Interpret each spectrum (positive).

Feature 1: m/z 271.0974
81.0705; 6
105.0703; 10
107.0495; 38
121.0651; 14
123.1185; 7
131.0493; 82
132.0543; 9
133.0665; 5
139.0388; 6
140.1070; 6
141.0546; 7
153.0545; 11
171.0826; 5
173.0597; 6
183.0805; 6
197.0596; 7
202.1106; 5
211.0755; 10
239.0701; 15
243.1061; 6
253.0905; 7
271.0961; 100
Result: Peaks explained: 131.0493 C9H7O+, 107.0495 C7H7O+. The ion is C16H15O4+. (p = 1.00). Eluted at 2.9 min.

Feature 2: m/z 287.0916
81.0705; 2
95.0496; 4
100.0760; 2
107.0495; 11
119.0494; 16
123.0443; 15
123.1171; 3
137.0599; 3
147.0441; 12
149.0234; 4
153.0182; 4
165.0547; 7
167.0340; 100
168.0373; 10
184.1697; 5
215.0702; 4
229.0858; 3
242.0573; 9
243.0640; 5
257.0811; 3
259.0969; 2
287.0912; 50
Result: Assigned ions: 167.0340 C8H7O4+, 119.0494 C8H7O+. [M+H]+ of C16H14O5. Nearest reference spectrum Sakuranetin, COc1cc(O)c2c(c1)OC(c1ccc(O)cc1)CC2=O; the fit is partial, so an isomer is as likely. Compound class: Phenylpropanoids and polyketides / Flavonoids. Eluted at 2.9 min.

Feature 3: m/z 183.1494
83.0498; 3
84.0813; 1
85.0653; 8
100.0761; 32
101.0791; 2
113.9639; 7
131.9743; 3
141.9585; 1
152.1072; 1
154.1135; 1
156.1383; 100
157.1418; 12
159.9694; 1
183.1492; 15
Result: Fragments: 156.1383 C9H18NO+, 100.0761 C5H10NO+, 85.0653 C5H9O+. Ion C10H19N2O+, likely [M+H]+ of C10H18N2O; structure open. (p = 0.99). Eluted at 2.9 min.

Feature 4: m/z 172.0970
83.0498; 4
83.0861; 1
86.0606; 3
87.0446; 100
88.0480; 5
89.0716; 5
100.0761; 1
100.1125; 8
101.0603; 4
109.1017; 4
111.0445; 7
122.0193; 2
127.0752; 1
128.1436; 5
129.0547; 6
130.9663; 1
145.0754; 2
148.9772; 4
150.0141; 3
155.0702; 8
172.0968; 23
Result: Fragments: 155.0702 C8H11O3+, 87.0446 C4H7O2+. The ion is C8H14NO3+. (p = 0.99). Eluted at 3.0 min.

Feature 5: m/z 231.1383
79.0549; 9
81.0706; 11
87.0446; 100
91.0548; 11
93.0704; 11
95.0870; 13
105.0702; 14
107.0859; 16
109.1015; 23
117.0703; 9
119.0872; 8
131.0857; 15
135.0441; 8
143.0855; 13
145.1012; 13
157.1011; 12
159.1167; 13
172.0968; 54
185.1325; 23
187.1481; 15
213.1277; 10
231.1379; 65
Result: Fragments: 185.1325 C14H17+, 109.1015 C8H13+, 87.0446 C4H7O2+. The ion is C15H19O2+. (p = 1.00). Eluted at 3.0 min.
Chance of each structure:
Dehydrocostus lactone, C=C1C(=O)OC2C1CCC(=C)C1CCC(=C)C12 as [M+H]+ (0.08)
Atractylenolide III, C=C1CCCC2(C)CC3(O)OC(=O)C(C)=C3CC12 as [M+H-H2O]+ (0.04)
C=C1C(=O)OC2C1CCC1(C)C3CC3C(=C)C21 as [M+H]+ (0.03)
other (0.85)

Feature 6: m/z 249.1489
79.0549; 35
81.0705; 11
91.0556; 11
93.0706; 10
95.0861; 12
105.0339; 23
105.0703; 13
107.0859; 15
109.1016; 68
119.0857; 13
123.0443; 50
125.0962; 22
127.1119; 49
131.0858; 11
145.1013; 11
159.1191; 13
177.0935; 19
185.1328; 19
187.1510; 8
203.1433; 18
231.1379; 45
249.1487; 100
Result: Peaks explained: 123.0443 C7H7O2+, 109.1016 C8H13+. The ion is C15H21O3+. (p = 1.00). Eluted at 3.0 min.

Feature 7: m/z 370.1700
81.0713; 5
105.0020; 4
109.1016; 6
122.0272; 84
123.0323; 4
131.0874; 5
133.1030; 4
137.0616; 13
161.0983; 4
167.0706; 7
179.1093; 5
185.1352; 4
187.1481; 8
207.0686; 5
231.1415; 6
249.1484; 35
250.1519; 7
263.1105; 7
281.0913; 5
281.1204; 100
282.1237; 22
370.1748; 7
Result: No confident match or formula. Eluted at 3.0 min.

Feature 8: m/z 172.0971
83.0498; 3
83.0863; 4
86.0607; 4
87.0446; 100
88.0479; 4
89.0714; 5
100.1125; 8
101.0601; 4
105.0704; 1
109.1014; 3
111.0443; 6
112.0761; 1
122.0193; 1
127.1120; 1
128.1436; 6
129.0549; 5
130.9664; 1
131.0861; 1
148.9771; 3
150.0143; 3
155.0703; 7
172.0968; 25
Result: Assigned ions: 155.0703 C8H11O3+, 129.0549 C6H9O3+, 111.0443 C6H7O2+, 100.1125 C6H14N+, 87.0446 C4H7O2+. The ion is C8H14NO3+. (p = 0.99). Eluted at 3.0 min.

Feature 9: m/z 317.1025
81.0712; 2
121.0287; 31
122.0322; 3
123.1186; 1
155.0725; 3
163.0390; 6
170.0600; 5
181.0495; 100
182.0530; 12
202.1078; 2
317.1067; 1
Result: Assigned ions: 181.0495 C9H9O4+, 121.0287 C7H5O2+. Ion C17H17O6+, likely [M+H]+ of C17H16O6; structure open. (p = 0.99). Eluted at 3.0 min.
Chance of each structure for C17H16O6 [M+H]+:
COc1cc(O)c(C(=O)CC(=O)c2ccc(O)cc2)c(OC)c1 (0.12)
other (0.88)

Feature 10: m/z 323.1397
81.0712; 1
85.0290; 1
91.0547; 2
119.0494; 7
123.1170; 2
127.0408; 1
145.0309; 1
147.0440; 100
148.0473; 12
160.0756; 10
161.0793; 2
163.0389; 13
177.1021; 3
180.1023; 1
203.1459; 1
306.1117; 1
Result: Peaks explained: 163.0389 C9H7O3+, 160.0756 C10H10NO+, 147.0440 C9H7O2+, 119.0494 C8H7O+. Best structure, with high confidence: N-(p-Coumaroyl) serotonin, O=C(C=Cc1ccc(O)cc1)NCCc1c[nH]c2ccc(O)cc12 (C19H18N2O3, [M+H]+). Class: Indoles and derivatives. (p = 0.94). Eluted at 3.1 min.
Chance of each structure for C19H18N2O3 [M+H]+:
N-(p-Coumaroyl) serotonin, O=C(C=Cc1ccc(O)cc1)NCCc1c[nH]c2ccc(O)cc12 (0.94)
other (0.06)

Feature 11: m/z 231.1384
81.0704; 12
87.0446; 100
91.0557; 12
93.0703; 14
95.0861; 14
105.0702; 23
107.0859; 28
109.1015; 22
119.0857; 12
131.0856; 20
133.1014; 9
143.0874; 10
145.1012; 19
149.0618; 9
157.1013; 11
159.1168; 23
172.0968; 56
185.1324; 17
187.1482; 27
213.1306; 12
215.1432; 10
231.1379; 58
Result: Assigned ions: 187.1482 C14H19+, 107.0859 C8H11+, 87.0446 C4H7O2+. The ion is C15H19O2+. (p = 1.00). Eluted at 3.1 min.
Chance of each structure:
Dehydrocostus lactone, C=C1C(=O)OC2C1CCC(=C)C1CCC(=C)C12 as [M+H]+ (0.08)
Atractylenolide III, C=C1CCCC2(C)CC3(O)OC(=O)C(C)=C3CC12 as [M+H-H2O]+ (0.04)
C=C1C(=O)OC2C1CCC1(C)C3CC3C(=C)C21 as [M+H]+ (0.03)
other (0.85)

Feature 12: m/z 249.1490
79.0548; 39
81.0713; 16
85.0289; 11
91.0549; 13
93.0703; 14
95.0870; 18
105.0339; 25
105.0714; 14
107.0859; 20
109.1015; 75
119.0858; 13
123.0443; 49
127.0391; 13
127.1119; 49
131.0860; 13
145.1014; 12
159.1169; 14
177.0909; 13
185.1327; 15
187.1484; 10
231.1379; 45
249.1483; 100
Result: The ion is C15H21O3+. (p = 1.00). Eluted at 3.1 min.

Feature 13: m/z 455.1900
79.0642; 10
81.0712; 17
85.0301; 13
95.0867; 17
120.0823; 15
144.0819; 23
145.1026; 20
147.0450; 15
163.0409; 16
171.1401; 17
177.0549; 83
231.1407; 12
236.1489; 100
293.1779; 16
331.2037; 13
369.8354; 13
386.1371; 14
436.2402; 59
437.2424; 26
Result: Unknown. Eluted at 3.1 min.

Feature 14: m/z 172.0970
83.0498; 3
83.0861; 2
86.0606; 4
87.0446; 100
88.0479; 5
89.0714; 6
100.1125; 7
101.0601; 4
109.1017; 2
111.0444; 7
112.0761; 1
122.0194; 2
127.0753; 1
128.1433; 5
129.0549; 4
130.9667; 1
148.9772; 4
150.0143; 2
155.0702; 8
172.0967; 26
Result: Fragment formulas: 155.0702 C8H11O3+, 87.0446 C4H7O2+. The ion is C8H14NO3+. (p = 0.99). Eluted at 3.2 min.

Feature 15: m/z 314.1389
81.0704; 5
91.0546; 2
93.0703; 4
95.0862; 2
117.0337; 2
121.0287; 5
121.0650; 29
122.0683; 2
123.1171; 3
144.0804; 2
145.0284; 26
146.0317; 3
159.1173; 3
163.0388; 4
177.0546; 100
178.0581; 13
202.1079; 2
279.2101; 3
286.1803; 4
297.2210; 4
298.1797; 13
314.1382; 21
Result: Fragments: 177.0546 C10H9O3+, 145.0284 C9H5O2+, 121.0650 C8H9O+. [M+H]+ of C18H19NO4. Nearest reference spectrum feruloyltyramine, COc1cc(C=CC(O)=NCCc2ccc(O)cc2)ccc1O; the fit is partial, so an isomer is as likely. Belongs to Benzenoids / Phenols. Eluted at 3.2 min.

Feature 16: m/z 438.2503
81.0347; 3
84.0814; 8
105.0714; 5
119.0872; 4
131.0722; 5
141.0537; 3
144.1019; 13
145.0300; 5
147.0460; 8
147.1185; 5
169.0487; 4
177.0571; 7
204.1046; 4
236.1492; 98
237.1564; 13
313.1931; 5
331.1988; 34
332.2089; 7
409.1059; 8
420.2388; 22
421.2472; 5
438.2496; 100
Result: No confident match or formula. Eluted at 3.2 min.

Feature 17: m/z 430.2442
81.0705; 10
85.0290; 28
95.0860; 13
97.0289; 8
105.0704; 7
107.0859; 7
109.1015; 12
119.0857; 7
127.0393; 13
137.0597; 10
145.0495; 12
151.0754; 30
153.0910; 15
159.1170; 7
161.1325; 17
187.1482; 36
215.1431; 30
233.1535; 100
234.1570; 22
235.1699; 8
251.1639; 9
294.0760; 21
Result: Ion C21H36NO8+, likely [M+NH4]+ of C21H32O8; structure open. Class: Prenol lipids. (p = 0.95). Eluted at 3.2 min.

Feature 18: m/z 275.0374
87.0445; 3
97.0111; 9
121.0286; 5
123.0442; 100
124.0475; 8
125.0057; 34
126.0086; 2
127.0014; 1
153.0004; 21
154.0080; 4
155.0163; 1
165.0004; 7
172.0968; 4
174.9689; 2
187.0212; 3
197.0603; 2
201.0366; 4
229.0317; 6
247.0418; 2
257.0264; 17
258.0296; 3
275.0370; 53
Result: Peaks explained: 153.0004 C7H5O2S+, 125.0057 C6H5OS+, 123.0442 C7H7O2+. Ion C14H11O4S+, likely [M+H]+ of C14H10O4S; structure open. (p = 0.86). Eluted at 3.3 min.
Chance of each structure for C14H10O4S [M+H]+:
Ditropolonylsulfide, O=c1c(O)ccccc1Sc1ccccc(O)c1=O (0.07)
4-(4-formyl-2-hydroxyphenyl)sulfanyl-3-hydroxybenzaldehyde, O=Cc1ccc(Sc2ccc(C=O)cc2O)c(O)c1 (0.03)
other (0.90)

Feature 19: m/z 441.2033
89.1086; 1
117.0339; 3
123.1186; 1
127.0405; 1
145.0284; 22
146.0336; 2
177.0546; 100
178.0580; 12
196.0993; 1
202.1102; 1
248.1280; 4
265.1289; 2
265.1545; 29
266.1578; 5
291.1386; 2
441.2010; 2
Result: Peaks explained: 265.1545 C14H21N2O3+, 248.1280 C14H18NO3+, 177.0546 C10H9O3+, 145.0284 C9H5O2+. [M+H]+, C24H28N2O6, COc1cc(C=CC(=O)NCCCCNC(=O)C=Cc2ccc(O)c(OC)c2)ccc1O, Diferuloyl putrescine [level 2]. Belongs to Phenols. Eluted at 3.3 min.

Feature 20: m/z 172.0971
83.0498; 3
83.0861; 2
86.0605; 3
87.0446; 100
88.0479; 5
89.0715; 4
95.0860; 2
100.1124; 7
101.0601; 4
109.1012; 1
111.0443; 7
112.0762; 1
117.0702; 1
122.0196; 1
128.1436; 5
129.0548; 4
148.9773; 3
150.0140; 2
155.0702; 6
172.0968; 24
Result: The ion is C8H14NO3+. (p = 0.99). Eluted at 3.3 min.

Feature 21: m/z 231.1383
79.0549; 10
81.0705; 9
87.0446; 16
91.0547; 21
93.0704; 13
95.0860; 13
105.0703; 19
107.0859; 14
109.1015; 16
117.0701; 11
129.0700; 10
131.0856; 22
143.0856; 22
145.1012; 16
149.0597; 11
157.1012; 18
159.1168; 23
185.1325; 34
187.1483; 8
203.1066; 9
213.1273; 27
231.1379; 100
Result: The ion is C15H19O2+. (p = 1.00). Eluted at 3.3 min.

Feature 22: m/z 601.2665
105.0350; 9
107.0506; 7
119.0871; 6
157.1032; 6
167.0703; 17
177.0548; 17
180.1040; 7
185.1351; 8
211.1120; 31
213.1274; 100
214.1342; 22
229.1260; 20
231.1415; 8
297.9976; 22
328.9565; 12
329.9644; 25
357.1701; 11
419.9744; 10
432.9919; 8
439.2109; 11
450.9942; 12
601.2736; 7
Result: Unknown. Eluted at 3.3 min.

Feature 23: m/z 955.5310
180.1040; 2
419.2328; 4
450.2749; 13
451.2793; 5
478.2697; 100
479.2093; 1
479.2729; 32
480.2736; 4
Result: Unknown. Eluted at 3.4 min.

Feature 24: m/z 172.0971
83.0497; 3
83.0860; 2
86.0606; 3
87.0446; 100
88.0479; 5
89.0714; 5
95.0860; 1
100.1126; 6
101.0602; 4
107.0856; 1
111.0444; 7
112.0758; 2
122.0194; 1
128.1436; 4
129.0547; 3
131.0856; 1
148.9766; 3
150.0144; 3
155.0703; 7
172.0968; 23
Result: The ion is C8H14NO3+. (p = 0.99). Eluted at 3.4 min.

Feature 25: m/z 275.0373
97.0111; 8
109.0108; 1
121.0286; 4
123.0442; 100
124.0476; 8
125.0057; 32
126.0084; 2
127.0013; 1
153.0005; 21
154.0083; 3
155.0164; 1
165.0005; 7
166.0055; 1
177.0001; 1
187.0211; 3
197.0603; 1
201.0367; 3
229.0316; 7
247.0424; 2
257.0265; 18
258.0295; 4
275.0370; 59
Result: Main product ions: 153.0005 C7H5O2S+, 125.0057 C6H5OS+, 123.0442 C7H7O2+. The ion is C14H11O4S+. (p = 0.92). Eluted at 3.4 min.

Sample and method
Source: Zea mays
Acquired on: Q-Exactive
Study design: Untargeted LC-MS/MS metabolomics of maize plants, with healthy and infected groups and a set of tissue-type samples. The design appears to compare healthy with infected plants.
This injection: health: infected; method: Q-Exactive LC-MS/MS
Data set: 3D-Maize I
Accession: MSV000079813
